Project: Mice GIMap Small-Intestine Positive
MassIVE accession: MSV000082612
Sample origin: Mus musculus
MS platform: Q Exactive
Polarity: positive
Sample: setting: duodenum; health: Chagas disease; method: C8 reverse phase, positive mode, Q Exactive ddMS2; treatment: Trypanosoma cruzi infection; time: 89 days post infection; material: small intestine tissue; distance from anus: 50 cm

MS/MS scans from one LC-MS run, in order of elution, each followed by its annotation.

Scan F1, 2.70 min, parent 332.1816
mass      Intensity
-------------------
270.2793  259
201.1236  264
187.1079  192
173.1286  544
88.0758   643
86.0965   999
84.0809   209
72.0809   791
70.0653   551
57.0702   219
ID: Ion C14H26N3O6+, likely [M+H]+ of C14H25N3O6; structure open.
Annotated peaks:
- 201.1236 = C9H17N2O3+
- 187.1079 = C8H15N2O3+
- 173.1286 = C8H17N2O2+
- 88.0758 = C4H10NO+
- 86.0965 = C5H12N+
- 84.0809 = C5H10N+
- 72.0809 = C4H10N+
- 70.0653 = C4H8N+
- 57.0702 = C4H9+

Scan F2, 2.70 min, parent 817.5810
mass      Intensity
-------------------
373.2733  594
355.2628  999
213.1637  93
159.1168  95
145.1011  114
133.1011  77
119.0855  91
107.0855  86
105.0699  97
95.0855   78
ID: Ion formula C48H81O10+; adduct and structure open.
Annotated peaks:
- 373.2733 = C24H37O3+
- 355.2628 = C24H35O2+
- 213.1637 = C16H21+
- 159.1168 = C12H15+
- 145.1011 = C11H13+
- 133.1011 = C10H13+
- 119.0855 = C9H11+
- 107.0855 = C8H11+
- 105.0699 = C8H9+
- 95.0855 = C7H11+
Candidates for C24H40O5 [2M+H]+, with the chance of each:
- cholic acid, CC(CCC(=O)O)C1CCC2C3C(O)CC4CC(O)CCC4(C)C3CC(O)C12C 30%
- other 70%

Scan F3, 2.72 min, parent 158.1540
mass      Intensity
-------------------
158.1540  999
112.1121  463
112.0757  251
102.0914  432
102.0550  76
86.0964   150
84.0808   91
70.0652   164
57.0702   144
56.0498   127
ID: Ion C9H20NO+, likely [M+H]+ of C9H19NO; structure open.
Annotated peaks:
- 158.1540 = precursor
- 112.1121 = C7H14N+ (loss of C2H6O)
- 102.0914 = C5H12NO+ (loss of C4H8)
- 86.0964 = C5H12N+ (loss of C4H8O)
- 84.0808 = C5H10N+ (loss of C4H10O)
- 70.0652 = C4H8N+ (loss of C5H12O)
- 57.0702 = C4H9+
- 56.0498 = C3H6N+
Candidates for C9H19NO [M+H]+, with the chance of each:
- N,N-dibutylformamide, CCCCN(C=O)CCCC 12%
- N-(2-methylpropyl)pentanamide, CCCCC(=O)NCC(C)C 4%
- other 84%

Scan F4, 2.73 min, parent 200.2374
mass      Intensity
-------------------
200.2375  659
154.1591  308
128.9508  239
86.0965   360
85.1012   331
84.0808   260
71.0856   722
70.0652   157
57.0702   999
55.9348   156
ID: Ion formula C13H30N+; adduct and structure open.
Annotated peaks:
- 200.2375 = precursor
- 86.0965 = C5H12N+
- 85.1012 = C6H13+
- 71.0856 = C5H11+
- 57.0702 = C4H9+

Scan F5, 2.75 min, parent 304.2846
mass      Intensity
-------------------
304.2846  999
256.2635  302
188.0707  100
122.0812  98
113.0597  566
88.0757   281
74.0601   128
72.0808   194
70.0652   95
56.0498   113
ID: Ion formula C17H38NO3+; adduct and structure open.
Annotated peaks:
- 304.2846 = precursor
- 256.2635 = C16H34NO+ (loss of CH4O2)
- 122.0812 = C4H12NO3+
- 113.0597 = C6H9O2+
- 88.0757 = C4H10NO+
- 74.0601 = C3H8NO+
- 72.0808 = C4H10N+
- 70.0652 = C4H8N+
- 56.0498 = C3H6N+

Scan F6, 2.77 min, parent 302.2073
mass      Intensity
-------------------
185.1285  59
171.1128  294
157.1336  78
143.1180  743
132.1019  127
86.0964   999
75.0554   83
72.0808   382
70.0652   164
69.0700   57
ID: Ion C14H28N3O4+, likely [M+H]+ of C14H27N3O4; structure open.
Annotated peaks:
- 185.1285 = C9H17N2O2+
- 171.1128 = C8H15N2O2+
- 157.1336 = C8H17N2O+
- 143.1180 = C7H15N2O+
- 132.1019 = C6H14NO2+
- 86.0964 = C5H12N+
- 75.0554 = C2H7N2O+
- 72.0808 = C4H10N+
- 70.0652 = C4H8N+
- 69.0700 = C5H9+
Candidates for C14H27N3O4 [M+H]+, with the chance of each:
- Ala-Val-Ile, CCC(C)C(NC(=O)C(NC(=O)C(C)N)C(C)C)C(=O)O 17%
- Ala-Val-Leu, CC(C)CC(NC(=O)C(NC(=O)C(C)N)C(C)C)C(=O)O 12%
- other 71%

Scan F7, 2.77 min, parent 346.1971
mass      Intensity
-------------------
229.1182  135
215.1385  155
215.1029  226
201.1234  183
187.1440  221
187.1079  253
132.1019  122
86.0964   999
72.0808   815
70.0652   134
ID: Ion C15H28N3O6+, likely [M+H]+ of C15H27N3O6; structure open.
Annotated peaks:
- 229.1182 = C10H17N2O4+
- 215.1385 = C10H19N2O3+
- 215.1029 = C9H15N2O4+
- 201.1234 = C9H17N2O3+
- 187.1440 = C9H19N2O2+
- 187.1079 = C8H15N2O3+
- 132.1019 = C6H14NO2+
- 86.0964 = C5H12N+
- 72.0808 = C4H10N+
- 70.0652 = C4H8N+
Candidates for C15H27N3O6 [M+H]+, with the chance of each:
- Val-Asp-Ile, CCC(C)C(NC(=O)C(CC(=O)O)NC(=O)C(N)C(C)C)C(=O)O 9%
- Val-Asp-Leu, CC(C)CC(NC(=O)C(CC(=O)O)NC(=O)C(N)C(C)C)C(=O)O 7%
- other 84%

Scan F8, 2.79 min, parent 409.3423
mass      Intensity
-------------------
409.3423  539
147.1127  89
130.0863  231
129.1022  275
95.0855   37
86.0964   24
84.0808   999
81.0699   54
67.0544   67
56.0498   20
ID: Ion C24H45N2O3+, likely [M+H]+ of C24H44N2O3; structure open.
Annotated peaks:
- 409.3423 = precursor
- 147.1127 = C6H15N2O2+
- 130.0863 = C6H12NO2+
- 129.1022 = C6H13N2O+
- 84.0808 = C5H10N+
- 81.0699 = C6H9+
- 67.0544 = C5H7+
